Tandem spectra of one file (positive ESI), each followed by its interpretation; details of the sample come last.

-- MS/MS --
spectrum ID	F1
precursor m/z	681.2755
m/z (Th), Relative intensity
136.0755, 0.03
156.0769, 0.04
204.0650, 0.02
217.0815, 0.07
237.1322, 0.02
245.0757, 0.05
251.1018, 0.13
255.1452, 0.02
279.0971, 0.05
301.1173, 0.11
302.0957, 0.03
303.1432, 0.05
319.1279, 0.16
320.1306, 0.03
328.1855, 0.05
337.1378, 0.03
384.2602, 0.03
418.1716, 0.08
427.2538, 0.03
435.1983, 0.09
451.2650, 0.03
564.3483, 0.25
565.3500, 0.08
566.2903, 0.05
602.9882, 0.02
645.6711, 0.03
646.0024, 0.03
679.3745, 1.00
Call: Unassigned. tR 3.7 min.

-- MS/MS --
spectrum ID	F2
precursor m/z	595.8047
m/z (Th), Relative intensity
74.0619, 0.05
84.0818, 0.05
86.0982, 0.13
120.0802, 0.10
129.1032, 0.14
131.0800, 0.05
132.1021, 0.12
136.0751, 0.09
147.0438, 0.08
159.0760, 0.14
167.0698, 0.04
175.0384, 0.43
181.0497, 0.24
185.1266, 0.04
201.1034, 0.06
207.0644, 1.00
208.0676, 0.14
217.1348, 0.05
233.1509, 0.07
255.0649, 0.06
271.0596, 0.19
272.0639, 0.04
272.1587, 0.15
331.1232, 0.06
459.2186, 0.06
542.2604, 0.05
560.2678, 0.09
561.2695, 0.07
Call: No annotation. tR 3.9 min.

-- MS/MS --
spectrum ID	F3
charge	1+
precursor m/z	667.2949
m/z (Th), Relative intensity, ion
140.0700, 0.08, 
166.0863, 0.10, C9H12NO2+
204.0652, 0.09, C11H10NO3+
311.1378, 0.15, 
313.1172, 0.12, 
337.1171, 1.00, 
338.1234, 0.55, C16H20NO7+
339.1314, 0.33, 
340.1360, 0.07, 
369.1436, 0.31, 
370.1498, 0.14, 
371.1580, 0.15, C15H23N4O7+
452.2166, 0.36, 
453.2210, 0.09, 
474.1636, 0.18, C23H26N2O9+•
475.1718, 0.14, C23H27N2O9+
476.1780, 0.11, C23H28N2O9+•
478.1949, 0.53, C23H30N2O9+•
479.1978, 0.15, 
510.2227, 0.38, 
511.2248, 0.15, 
615.2420, 0.20, 
616.2452, 0.08, 
617.2578, 0.07, 
622.0272, 0.09, 
635.2680, 0.22, 
636.2730, 0.10, 
667.2952, 0.07, C34H43N4O10+ (precursor)
Call: Likely formula C34H42N4O10 ([M+H]+, ion C34H43N4O10+). Likely class: Tetrapyrroles and derivatives. Estimated probability 0.94. tR 4.1 min.
Structure candidates for C34H42N4O10 [M+H]+, most likely first: COC(=O)C1C(=O)c2c([nH]c(CC3NC(=O)C(C)=C3CCO)c2C)C1c1[nH]c(CC2NC(=O)C(C(O)CO)=C2C)c(C)c1CCC(=O)O (in silico): 0.16 | not listed: 0.84

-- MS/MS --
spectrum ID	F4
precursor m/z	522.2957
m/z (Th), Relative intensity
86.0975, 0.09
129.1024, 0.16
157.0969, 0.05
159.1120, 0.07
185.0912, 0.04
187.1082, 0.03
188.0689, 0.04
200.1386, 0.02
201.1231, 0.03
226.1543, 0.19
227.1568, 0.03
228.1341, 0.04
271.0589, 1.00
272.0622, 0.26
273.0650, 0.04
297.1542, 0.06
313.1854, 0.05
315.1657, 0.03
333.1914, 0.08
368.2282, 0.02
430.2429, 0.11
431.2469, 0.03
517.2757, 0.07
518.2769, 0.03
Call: No annotation. tR 4.2 min.

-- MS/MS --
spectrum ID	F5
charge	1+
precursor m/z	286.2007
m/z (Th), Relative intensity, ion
85.0296, 1.00, C4H5O2+
86.0331, 0.06, 
86.0997, 0.04, 
121.0662, 0.08, C8H9O+
137.0604, 0.05, C8H9O2+
144.1006, 0.16, 
149.0591, 0.05, C9H9O2+
163.1100, 0.04, 
167.0664, 0.04, 
227.1287, 0.05, C12H19O4+ loss of C3H9N
286.2005, 0.16, C15H28NO4+ (precursor)
Call: Composition C15H28NO4+; not identified further. Likely class: Fatty Acyls. Estimated probability 1.00. tR 4.2 min.

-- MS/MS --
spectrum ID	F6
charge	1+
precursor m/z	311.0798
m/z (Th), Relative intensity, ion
92.0506, 0.20, C6H6N+
93.0549, 0.02, 
108.0450, 0.39, C6H6NO+
110.0599, 0.03, C6H8NO+
125.0580, 0.03, 
127.0512, 0.03, C5H7N2O2+
141.0539, 0.03, 
154.0614, 0.09, C6H8N3O2+
155.0674, 0.08, 
156.0113, 0.43, C6H6NO2S+
156.0766, 1.00, C6H10N3O2+
157.0128, 0.02, 
157.0793, 0.04, 
173.0578, 0.08, 
218.0223, 0.08, C6H8N3O4S+ loss of C6H7N
230.0795, 0.05, 
245.1019, 0.12, 
311.0799, 0.19, C12H15N4O4S+ (precursor)
Call: [M+H]+, C12H14N4O4S, c1cc(N)ccc1S(=O)(=O)Nc1cc(OC)nc(OC)n1, Sulfadimethoxine [level 2] Ambiguous: Sulfadoxine (COc1ncnc(NS(=O)(=O)c2ccc(N)cc2)c1OC) fits too. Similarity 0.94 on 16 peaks. tR 4.4 min.

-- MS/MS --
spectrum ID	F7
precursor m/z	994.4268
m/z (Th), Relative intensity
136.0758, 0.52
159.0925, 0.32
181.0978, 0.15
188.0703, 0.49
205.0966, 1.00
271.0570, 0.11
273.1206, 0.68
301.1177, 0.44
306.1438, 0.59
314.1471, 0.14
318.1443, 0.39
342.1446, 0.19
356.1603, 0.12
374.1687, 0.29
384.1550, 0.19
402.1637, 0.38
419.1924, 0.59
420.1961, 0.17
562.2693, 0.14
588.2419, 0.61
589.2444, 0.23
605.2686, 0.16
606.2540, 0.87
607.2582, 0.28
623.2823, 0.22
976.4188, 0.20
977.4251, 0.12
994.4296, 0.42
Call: Unknown. tR 4.5 min.

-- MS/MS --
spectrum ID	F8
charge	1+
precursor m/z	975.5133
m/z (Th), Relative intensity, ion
127.0395, 0.08, C6H7O3+
141.0195, 0.24, C6H5O4+
145.0494, 0.18, C6H9O4+
149.1331, 0.06, C11H17+
159.0274, 0.11, 
163.0589, 0.33, 
177.0373, 0.07, 
177.1630, 0.07, 
189.1632, 0.06, C14H21+
203.1806, 0.08, C15H23+
219.1729, 0.12, 
263.1979, 0.06, 
331.2581, 0.08, 
399.3270, 0.08, C27H43O2+
421.3452, 0.34, C30H45O+
422.3517, 0.09, 
437.3429, 0.09, C30H45O2+
439.3570, 0.90, C30H47O2+
440.3539, 0.18, 
455.3512, 0.13, C30H47O3+
457.3671, 1.00, C30H49O3+
458.3706, 0.34, 
459.3720, 0.07, 
473.3611, 0.10, C30H49O4+
597.3784, 0.06, C36H53O7+
615.3936, 0.12, 
973.1898, 0.07, 
973.5317, 0.08, 
Call: Likely formula C48H78O20 ([M+H]+, ion C48H79O20+). Estimated probability 0.93. tR 4.8 min.

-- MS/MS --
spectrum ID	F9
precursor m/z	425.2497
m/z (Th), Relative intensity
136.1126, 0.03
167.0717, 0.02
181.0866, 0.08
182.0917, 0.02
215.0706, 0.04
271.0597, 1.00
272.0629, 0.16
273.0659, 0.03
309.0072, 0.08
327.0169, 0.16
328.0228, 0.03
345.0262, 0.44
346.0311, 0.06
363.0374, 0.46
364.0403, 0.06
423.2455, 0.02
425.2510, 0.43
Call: No annotation. tR 4.8 min.

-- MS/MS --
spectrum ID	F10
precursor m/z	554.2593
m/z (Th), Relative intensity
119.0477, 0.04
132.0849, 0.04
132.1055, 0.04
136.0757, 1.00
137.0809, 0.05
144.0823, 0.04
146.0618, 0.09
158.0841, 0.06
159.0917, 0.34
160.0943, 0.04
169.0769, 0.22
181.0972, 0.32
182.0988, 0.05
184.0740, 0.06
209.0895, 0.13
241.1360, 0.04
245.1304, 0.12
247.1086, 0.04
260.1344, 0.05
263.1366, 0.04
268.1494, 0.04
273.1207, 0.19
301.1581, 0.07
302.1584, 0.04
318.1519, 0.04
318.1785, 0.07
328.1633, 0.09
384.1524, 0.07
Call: No annotation. tR 5.0 min.

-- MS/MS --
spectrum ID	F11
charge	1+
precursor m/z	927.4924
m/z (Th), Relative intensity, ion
129.0556, 0.07, C6H9O3+
141.0182, 0.17, C6H5O4+
147.0657, 0.10, C6H11O4+
159.0288, 0.07, C6H7O5+
177.0397, 0.05, C6H9O6+
189.1624, 0.06, 
193.1577, 0.05, 
205.1595, 0.05, C14H21O+
207.1743, 0.05, C14H23O+
217.1581, 0.04, C15H21O+
219.1731, 0.05, 
231.1754, 0.07, C16H23O+
261.1840, 0.14, C17H25O2+
289.2150, 0.04, 
329.2480, 0.04, C22H33O2+
379.2997, 0.04, 
397.3090, 0.07, C27H41O2+
419.3303, 0.22, C30H43O+
420.3350, 0.07, 
437.3402, 1.00, C30H45O2+
438.3440, 0.32, 
439.3499, 0.06, 
455.3512, 0.91, C30H47O3+
456.3547, 0.30, 
457.3566, 0.07, 
595.3605, 0.05, 
613.3732, 0.14, C36H53O8+
614.3757, 0.07, 
Call: Likely formula C47H74O18 ([M+H]+, ion C47H75O18+). Estimated probability 0.95. tR 5.2 min.

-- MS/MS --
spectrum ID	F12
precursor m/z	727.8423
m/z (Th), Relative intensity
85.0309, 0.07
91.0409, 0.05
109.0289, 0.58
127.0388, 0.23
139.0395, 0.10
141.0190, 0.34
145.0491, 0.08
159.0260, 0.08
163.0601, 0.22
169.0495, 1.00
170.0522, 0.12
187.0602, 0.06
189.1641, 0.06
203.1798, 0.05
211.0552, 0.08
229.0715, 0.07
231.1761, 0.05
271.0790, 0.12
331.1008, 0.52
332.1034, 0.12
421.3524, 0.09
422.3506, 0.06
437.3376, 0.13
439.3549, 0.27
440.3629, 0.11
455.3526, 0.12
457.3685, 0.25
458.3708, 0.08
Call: Not annotated. tR 5.3 min.

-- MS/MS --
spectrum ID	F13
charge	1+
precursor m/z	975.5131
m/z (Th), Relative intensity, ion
109.0292, 0.17, C6H5O2+
127.0381, 0.10, 
141.0181, 0.26, C6H5O4+
145.0495, 0.17, C6H9O4+
149.1338, 0.05, C11H17+
159.0284, 0.13, C6H7O5+
163.0596, 0.38, C6H11O5+
169.0492, 0.31, C8H9O4+
177.0398, 0.07, C6H9O6+
203.1819, 0.06, 
219.1739, 0.10, C15H23O+
321.0802, 0.07, 
331.1007, 0.13, 
331.2629, 0.05, C22H35O2+
339.0914, 0.05, C12H19O11+
381.3125, 0.07, 
399.3263, 0.06, C27H43O2+
421.3468, 0.39, C30H45O+
422.3491, 0.14, 
439.3559, 0.94, C30H47O2+
440.3613, 0.28, 
455.3516, 0.07, C30H47O3+
457.3663, 1.00, C30H49O3+
458.3686, 0.31, 
488.2324, 0.12, 
597.3785, 0.06, C36H53O7+
615.3853, 0.13, 
633.3973, 0.06, 
Call: Likely formula C48H78O20 ([M+H]+, ion C48H79O20+). Estimated probability 0.96. tR 5.4 min.

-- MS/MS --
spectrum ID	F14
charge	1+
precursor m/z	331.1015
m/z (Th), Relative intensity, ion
81.0348, 0.11, C5H5O+
97.0278, 0.13, C5H5O2+
109.0286, 0.80, C6H5O2+
110.0326, 0.05, 
127.0394, 1.00, C6H7O3+
128.0415, 0.04, 
139.0370, 0.03, 
149.0575, 0.09, 
169.0491, 0.08, C8H9O4+
Call: Composition C14H19O9+; not identified further. Likely class: Carboxylic acids and derivatives. Estimated probability 1.00. tR 5.4 min.
Structure candidates for C14H20O10 [M+H-H2O]+, most likely first: CC(=O)OCC1OC(O)C(OC(C)=O)C(OC(C)=O)C1OC(C)=O: 0.18 | not listed: 0.82

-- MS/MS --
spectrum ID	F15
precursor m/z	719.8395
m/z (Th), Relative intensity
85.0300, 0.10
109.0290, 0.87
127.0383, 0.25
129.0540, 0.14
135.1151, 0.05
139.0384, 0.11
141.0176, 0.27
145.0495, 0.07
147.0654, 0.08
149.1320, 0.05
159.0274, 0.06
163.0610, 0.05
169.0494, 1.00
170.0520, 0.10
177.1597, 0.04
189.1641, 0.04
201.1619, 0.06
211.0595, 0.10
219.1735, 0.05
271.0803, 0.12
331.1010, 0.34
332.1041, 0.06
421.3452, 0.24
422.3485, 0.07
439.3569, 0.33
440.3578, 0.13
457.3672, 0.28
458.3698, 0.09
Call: No confident match or formula. tR 5.4 min.

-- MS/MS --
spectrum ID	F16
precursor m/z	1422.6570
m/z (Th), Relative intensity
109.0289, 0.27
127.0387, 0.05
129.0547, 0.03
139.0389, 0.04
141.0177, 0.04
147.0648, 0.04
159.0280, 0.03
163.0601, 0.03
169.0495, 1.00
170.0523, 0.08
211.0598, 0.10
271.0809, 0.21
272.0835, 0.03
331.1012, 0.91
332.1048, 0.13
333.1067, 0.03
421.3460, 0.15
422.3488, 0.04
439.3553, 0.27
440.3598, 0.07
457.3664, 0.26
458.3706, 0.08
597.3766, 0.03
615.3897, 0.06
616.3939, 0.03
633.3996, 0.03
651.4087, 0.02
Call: Not annotated. tR 5.4 min.

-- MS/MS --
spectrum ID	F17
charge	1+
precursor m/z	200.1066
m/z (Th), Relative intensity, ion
106.0651, 0.12, C7H8N+ loss of C6H6O
107.0724, 0.13, C7H9N+•
108.0458, 0.16, 
109.0529, 1.00, C6H7NO+•
110.0557, 0.05, 
155.0861, 0.03, 
165.0684, 0.03, 
167.0735, 0.03, 
185.0823, 0.07, 
200.1068, 0.32, C13H14NO+ (precursor)
Call: Likely formula C13H13NO ([M+H]+, ion C13H14NO+). Likely class: Benzene and substituted derivatives. Estimated probability 0.99. tR 5.6 min.

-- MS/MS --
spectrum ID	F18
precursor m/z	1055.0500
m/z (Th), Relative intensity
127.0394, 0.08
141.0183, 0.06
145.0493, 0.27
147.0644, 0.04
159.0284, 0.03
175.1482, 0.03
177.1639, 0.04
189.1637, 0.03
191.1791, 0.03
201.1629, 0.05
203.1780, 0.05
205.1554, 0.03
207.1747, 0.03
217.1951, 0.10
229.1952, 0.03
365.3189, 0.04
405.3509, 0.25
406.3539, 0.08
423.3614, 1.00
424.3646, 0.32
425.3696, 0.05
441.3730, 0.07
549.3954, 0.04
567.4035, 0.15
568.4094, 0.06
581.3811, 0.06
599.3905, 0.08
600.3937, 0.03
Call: Not annotated. tR 6.1 min.

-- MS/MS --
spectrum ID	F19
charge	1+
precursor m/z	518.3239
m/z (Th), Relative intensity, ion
86.0975, 0.04, C5H12N+
104.1076, 0.22, C5H14NO+
125.0006, 0.08, C2H6O4P+
184.0734, 1.00, C5H15NO4P+
185.0768, 0.06, 
258.1077, 0.02, 
335.2592, 0.03, 
500.3152, 0.04, 
518.3230, 0.17, C26H49NO7P+ (precursor)
Call: Fragments are those of a lysophosphatidylcholine. Mass fits LPC 18:3, C26H48NO7P, as [M+H]+. tR 6.5 min.

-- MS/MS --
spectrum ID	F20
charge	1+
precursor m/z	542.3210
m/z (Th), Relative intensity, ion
86.0976, 0.03, 
104.1077, 0.26, C5H14NO+
105.1108, 0.02, 
146.9813, 0.15, C2H5NaO4P+
184.0729, 0.02, 
337.2020, 0.02, 
337.2732, 0.11, 
338.2772, 0.03, 
473.1947, 0.03, 
483.2476, 1.00, C23H41NaO7P+ loss of C3H9N
484.2512, 0.28, 
485.2529, 0.04, 
502.3283, 0.03, 
539.3096, 0.02, 
542.3202, 0.18, 
Call: Likely formula C26H50NO7P ([M+Na]+, ion C26H50NNaO7P+). Estimated probability 0.99. tR 6.8 min.

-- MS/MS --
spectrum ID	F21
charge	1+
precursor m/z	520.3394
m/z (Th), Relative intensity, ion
86.0979, 0.04, 
104.1079, 0.22, C5H14NO+
125.0000, 0.07, C2H6O4P+
184.0732, 1.00, C5H15NO4P+
185.0766, 0.07, 
258.1095, 0.03, 
337.2734, 0.04, 
502.3287, 0.05, C26H49NO6P+ loss of H2O
520.3394, 0.21, C26H51NO7P+ (precursor)
Call: Lipid: LPC 18:2 (C26H50NO7P, [M+H]+). tR 6.8 min.

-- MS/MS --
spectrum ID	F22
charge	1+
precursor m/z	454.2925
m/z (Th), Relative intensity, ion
95.0866, 0.04, C7H11+
97.1023, 0.04, 
98.9862, 0.02, 
109.1016, 0.03, 
142.0273, 0.02, 
155.0061, 0.06, 
216.0610, 0.02, 
239.2362, 0.02, 
240.2377, 0.02, 
257.2496, 0.02, 
282.2785, 0.19, C18H36NO+
283.2859, 0.06, 
313.2737, 1.00, C19H37O3+
314.2769, 0.16, 
315.2827, 0.03, 
351.1846, 0.03, 
451.2299, 0.03, 
Call: Lipid: LPE 16:0 (C21H44NO7P, [M+H]+). tR 7.0 min.

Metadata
Source given for the study: food metagenome
MS platform: maXis
Sample metadata: material: Tempeh_fermented_soybean_product; food category: food_source_plant; setting: solid material, frozen; method: C18 reverse phase UHPLC, ESI positive, Bruker maXis impact HD; extract: ethanol-water (19:1)
Title: GFOP - Food - Beverage - Data set 1
Accession: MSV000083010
